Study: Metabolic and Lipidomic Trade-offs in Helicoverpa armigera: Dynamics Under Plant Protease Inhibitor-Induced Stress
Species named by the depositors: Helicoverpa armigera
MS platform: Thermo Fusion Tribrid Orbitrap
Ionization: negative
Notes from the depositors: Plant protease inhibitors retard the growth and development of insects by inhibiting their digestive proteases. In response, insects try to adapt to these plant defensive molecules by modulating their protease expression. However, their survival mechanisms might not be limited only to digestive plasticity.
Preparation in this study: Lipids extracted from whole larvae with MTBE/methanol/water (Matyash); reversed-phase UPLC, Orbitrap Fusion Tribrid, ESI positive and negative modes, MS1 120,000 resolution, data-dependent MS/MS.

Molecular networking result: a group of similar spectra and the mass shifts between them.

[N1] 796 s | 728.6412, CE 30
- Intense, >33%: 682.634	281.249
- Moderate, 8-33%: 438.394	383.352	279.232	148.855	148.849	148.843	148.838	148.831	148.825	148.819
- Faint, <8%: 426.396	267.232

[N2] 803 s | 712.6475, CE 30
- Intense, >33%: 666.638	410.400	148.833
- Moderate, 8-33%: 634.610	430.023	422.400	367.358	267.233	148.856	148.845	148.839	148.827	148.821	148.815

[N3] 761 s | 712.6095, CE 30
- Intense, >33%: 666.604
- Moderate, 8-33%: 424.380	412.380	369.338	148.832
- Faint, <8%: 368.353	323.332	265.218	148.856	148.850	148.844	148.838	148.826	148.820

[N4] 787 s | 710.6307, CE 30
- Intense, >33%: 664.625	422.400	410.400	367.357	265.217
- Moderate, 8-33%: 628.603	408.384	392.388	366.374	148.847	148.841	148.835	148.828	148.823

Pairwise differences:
N2 - N4: 2.017 (+H2)
N1 - N2: 15.994 (+O)
N3 - N4: 1.979 (+O -CH2)

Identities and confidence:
N2: Ion C43H86NO6-, likely [M+CH3COO]- of C41H83NO4; structure open. Likely class: Sphingolipids.
N4: Ion formula C43H84NO6-; adduct and structure open. Likely class: Sphingolipids.
N1: Ion formula C43H86NO7-; adduct and structure open. Likely class: Sphingolipids.
N3: Ion formula C42H82NO7-; adduct and structure open. Likely class: Sphingolipids.
